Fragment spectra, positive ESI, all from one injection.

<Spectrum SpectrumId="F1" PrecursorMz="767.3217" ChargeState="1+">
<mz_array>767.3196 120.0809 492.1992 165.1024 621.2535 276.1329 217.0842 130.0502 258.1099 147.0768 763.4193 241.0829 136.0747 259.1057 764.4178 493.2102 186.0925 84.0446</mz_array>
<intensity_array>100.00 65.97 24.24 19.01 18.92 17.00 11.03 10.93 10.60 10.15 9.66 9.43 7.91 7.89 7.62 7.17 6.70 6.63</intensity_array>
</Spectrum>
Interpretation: Likely formula C32H46N8O14 ([M+H]+, ion C32H47N8O14+). Likely class: Polypeptides. Eluted at 0.6 min.
Peaks: 84.0446: C4H6NO+ | 120.0809: C8H10N+ | 130.0502: C5H8NO3+ | 136.0747: C6H8N4+• | 147.0768: C5H11N2O3+ | 165.1024: C9H13N2O+ | 186.0925: C12H12NO+ | 217.0842: C9H9N6O+ | 259.1057: C10H11N8O+ | 767.3196: C32H47N8O14+ precursor
Chance of each structure for C32H46N8O14 [M+H]+: NC(=O)CCC(NC(=O)C(CCC(=O)O)NC(=O)C(CCC(=O)O)NC(=O)C(CO)NC(=O)C(CCC(N)=O)NC(=O)C(N)Cc1ccccc1)C(=O)O, p=48% | other, p=52%

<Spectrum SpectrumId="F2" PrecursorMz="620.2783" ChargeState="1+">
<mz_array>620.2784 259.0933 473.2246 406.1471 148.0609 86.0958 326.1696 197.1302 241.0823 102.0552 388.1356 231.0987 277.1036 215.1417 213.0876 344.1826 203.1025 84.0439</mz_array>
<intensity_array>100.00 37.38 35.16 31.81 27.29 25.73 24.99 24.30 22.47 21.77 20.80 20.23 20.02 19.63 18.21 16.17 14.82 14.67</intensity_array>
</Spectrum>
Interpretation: Likely formula C25H41N5O13 ([M+H]+, ion C25H42N5O13+). Likely class: Polypeptides. Eluted at 0.7 min.
Peaks: 84.0439: C4H6NO+ | 86.0958: C5H12N+ | 102.0552: C4H8NO2+ | 203.1025: C8H15N2O4+ | 213.0876: C9H13N2O4+ | 215.1417: C13H17N3+• | 231.0987: C9H15N2O5+ | 241.0823: C10H13N2O5+ | 259.0933: C10H15N2O6+ | 277.1036: C10H17N2O7+ | 326.1696: C15H24N3O5+ | 344.1826: C15H26N3O6+ | 388.1356: C15H22N3O9+ | 406.1471: C15H24N3O10+ | 620.2784: C25H42N5O13+ precursor

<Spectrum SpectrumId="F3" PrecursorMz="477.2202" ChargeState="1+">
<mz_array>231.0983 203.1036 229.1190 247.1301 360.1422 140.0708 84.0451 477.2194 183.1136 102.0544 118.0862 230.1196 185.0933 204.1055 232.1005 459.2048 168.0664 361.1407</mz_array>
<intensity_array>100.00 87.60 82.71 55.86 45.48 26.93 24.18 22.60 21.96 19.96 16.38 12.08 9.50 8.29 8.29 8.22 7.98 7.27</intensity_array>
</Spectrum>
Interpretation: Likely formula C19H32N4O10 ([M+H]+, ion C19H33N4O10+). Likely class: Polypeptides. Eluted at 0.7 min.
Peaks: 84.0451: C4H6NO+ | 102.0544: C4H8NO2+ | 118.0862: C5H12NO2+ | 140.0708: C7H10NO2+ | 168.0664: C8H10NO3+ | 183.1136: C9H15N2O2+ | 185.0933: C8H13N2O3+ | 203.1036: C8H15N2O4+ | 229.1190: C10H17N2O4+ | 231.0983: C9H15N2O5+ | 247.1301: C10H19N2O5+ | 361.1407: C18H21N2O6+ | 477.2194: C19H33N4O10+ precursor
Chance of each structure for C19H32N4O10 [M+H]+: CC(C)C(NC(=O)C(CCC(=O)O)NC(=O)C(CCC(=O)O)NC(=O)C(N)C(C)O)C(=O)O (in silico), p=16% | other, p=84%

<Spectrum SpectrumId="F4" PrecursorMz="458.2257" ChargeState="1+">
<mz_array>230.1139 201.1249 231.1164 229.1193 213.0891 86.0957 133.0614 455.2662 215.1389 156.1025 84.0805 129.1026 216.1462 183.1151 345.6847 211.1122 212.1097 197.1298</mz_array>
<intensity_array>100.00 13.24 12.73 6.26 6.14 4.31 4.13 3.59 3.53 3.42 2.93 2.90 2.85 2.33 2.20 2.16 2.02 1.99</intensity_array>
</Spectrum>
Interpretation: Likely formula C19H31N5O8 ([M+H]+, ion C19H32N5O8+). Eluted at 0.8 min.
Peaks: 86.0957: C5H12N+ | 133.0614: C4H9N2O3+ | 201.1249: C12H15N3+• | 229.1193: C10H17N2O4+ | 230.1139: C9H16N3O4+
Chance of each structure for C19H31N5O8 [M+H]+: CC(C)C(NC(=O)C(N)CCC(=O)O)C(=O)N1CCCC1C(=O)NC(CC(N)=O)C(=O)O (in silico), p=19% | other, p=81%

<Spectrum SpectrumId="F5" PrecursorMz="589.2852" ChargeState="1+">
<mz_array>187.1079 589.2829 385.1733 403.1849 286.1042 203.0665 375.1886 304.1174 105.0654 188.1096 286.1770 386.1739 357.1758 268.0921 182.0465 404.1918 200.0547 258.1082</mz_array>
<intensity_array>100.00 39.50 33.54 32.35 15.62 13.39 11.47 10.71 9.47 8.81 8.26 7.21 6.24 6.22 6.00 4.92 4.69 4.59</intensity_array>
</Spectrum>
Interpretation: Likely formula C24H40N6O11 ([M+H]+, ion C24H41N6O11+). Likely class: Carboxylic acids and derivatives. Eluted at 0.9 min.
Peaks: 105.0654: C3H9N2O2+ | 187.1079: C8H15N2O3+ | 200.0547: C8H10NO5+ | 258.1082: C10H16N3O5+ | 268.0921: C11H14N3O5+ | 286.1042: C11H16N3O6+ | 286.1770: C13H24N3O4+ | 304.1174: C16H18NO5+ | 385.1733: C16H25N4O7+ | 404.1918: C18H30NO9+ | 589.2829: C24H41N6O11+ precursor
Chance of each structure for C24H40N6O11 [M+H]+: CC(NC(=O)C1CCCN1C(=O)C(NC(=O)C(NC(=O)C(CC(=O)O)NC(=O)C(N)CO)C(C)O)C(C)C)C(=O)O (in silico), p=11% | other, p=89%

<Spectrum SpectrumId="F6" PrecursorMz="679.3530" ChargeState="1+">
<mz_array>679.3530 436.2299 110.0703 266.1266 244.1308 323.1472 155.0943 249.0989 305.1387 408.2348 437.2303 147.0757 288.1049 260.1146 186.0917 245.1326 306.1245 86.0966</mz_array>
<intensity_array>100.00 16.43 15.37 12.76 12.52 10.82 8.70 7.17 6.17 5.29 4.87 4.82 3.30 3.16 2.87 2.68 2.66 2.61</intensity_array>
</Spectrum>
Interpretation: Likely formula C29H46N10O9 ([M+H]+, ion C29H47N10O9+). Likely class: Polypeptides. Eluted at 0.9 min.
Peaks: 86.0966: C5H12N+ | 110.0703: C5H8N3+ | 147.0757: C5H11N2O3+ | 186.0917: C12H12NO+ | 249.0989: C11H13N4O3+ | 679.3530: C29H47N10O9+ precursor
Chance of each structure for C29H46N10O9 [M+H]+: CC(C)CC(NC(=O)CNC(=O)C(CCC(N)=O)NC(=O)C(N)Cc1cnc[nH]1)C(=O)N1CCCC1C(=O)NC(CCC(N)=O)C(=O)O, p=19% | CCC(C)C(NC(=O)CNC(=O)C(CCC(N)=O)NC(=O)C(N)Cc1cnc[nH]1)C(=O)N1CCCC1C(=O)NC(CCC(N)=O)C(=O)O (in silico), p=5% | other, p=76%

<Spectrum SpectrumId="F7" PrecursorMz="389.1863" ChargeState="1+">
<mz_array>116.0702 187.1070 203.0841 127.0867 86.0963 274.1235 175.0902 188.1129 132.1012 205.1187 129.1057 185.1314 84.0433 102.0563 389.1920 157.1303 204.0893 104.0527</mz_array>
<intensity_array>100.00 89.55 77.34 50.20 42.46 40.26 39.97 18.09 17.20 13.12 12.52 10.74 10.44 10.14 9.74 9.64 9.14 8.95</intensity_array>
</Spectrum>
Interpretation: Likely formula C16H28N4O5S ([M+H]+, ion C16H29N4O5S+). Likely class: Polypeptides. Eluted at 1.2 min.
Peaks: 86.0963: C5H12N+ | 104.0527: C4H10NS+ | 116.0702: C5H10NO2+ | 127.0867: C6H11N2O+ | 132.1012: C6H14NO2+ | 175.0902: C7H15N2OS+ | 187.1070: C8H15N2O3+ | 203.0841: C8H15N2O2S+ | 205.1187: C8H17N2O4+
Chance of each structure for C16H28N4O5S [M+H]+: CSCCC(NC(=O)C(C)N)C(=O)NC(C)C(=O)N1CCCC1C(=O)O (in silico), p=22% | other, p=78%

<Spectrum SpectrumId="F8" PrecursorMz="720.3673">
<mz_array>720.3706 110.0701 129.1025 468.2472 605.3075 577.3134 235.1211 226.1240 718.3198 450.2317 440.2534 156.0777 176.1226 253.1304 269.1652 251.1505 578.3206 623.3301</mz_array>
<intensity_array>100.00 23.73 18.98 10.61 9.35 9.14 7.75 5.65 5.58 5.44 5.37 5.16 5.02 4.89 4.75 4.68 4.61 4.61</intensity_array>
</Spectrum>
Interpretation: No confident match or formula. Eluted at 1.7 min.

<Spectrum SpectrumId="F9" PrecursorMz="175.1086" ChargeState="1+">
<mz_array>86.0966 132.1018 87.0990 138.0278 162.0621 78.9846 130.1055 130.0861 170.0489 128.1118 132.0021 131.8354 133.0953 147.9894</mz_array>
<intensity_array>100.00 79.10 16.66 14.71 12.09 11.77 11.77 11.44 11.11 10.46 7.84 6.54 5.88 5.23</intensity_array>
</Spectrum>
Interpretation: Likely formula C7H14N2O3 ([M+H]+, ion C7H15N2O3+). Likely class: Carboxylic acids and derivatives. Eluted at 1.9 min.
Peaks: 86.0966: C5H12N+ | 130.0861: C6H12NO2+ | 132.1018: C6H14NO2+
Chance of each structure for C7H14N2O3 [M+H]+: CC(C)CC(NC(N)=O)C(=O)O, p=12% | 2-(carbamoylamino)-3-methylpentanoic acid, CCC(C)C(NC(N)=O)C(=O)O, p=4% | other, p=84%

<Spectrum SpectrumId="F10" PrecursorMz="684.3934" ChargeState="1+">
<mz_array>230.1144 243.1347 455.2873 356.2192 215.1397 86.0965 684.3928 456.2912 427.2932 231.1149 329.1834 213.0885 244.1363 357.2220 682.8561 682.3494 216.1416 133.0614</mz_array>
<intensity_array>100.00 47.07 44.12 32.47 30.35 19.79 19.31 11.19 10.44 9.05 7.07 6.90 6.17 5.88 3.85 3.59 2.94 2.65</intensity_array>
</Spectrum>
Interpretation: Likely formula C31H53N7O10 ([M+H]+, ion C31H54N7O10+). Likely class: Carboxylic acids and derivatives. Eluted at 2.6 min.
Peaks: 86.0965: C5H12N+ | 215.1397: C10H19N2O3+ | 684.3928: C31H54N7O10+ precursor

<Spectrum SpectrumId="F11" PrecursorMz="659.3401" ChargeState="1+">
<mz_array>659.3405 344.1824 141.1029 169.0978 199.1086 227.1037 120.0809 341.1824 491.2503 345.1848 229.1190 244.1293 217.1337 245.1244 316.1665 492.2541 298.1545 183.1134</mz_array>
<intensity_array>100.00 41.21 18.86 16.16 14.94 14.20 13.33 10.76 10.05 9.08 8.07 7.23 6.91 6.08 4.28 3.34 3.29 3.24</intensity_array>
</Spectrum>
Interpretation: Likely formula C32H46N6O9 ([M+H]+, ion C32H47N6O9+). Likely class: Carboxylic acids and derivatives. Eluted at 2.6 min.
Peaks: 120.0809: C8H10N+ | 141.1029: C7H13N2O+ | 169.0978: C8H13N2O2+ | 183.1134: C9H15N2O2+ | 199.1086: C9H15N2O3+ | 217.1337: C13H17N2O+ | 244.1293: C10H18N3O4+ | 245.1244: C9H17N4O4+ | 298.1545: C17H20N3O2+ | 316.1665: C17H22N3O3+ | 344.1824: C15H26N3O6+ | 491.2503: C24H35N4O7+ | 659.3405: C32H47N6O9+ precursor
Chance of each structure for C32H46N6O9 [M+H]+: CC(N)C(=O)N1CCCC1C(=O)NC(Cc1ccccc1)C(=O)N1CCCC1C(=O)NC(CCC(=O)O)C(=O)NC(C(=O)O)C(C)C (in silico), p=23% | other, p=77%

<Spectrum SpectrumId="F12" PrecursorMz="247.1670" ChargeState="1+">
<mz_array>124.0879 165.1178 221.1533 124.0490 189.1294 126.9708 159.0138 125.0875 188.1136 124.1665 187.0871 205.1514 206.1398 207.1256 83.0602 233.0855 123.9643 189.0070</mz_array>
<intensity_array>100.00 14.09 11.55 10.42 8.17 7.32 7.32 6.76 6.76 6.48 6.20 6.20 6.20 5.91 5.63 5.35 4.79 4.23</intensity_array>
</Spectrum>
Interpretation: Ion formula C12H19N6+; adduct and structure open. Eluted at 7.0 min.
Peaks: 83.0602: C4H7N2+ | 124.0879: C6H10N3+ | 206.1398: C10H16N5+

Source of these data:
Organism: Escherichia coli
Instrument: maXis 4G
Preparation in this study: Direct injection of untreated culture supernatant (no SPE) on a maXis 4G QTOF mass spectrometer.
This injection: extract: untreated, no SPE; method: direct injection, maXis 4G; material: culture supernatant; setting: American Gut bloom isolates
Study: AMG Bloom Attack untreated supernatant
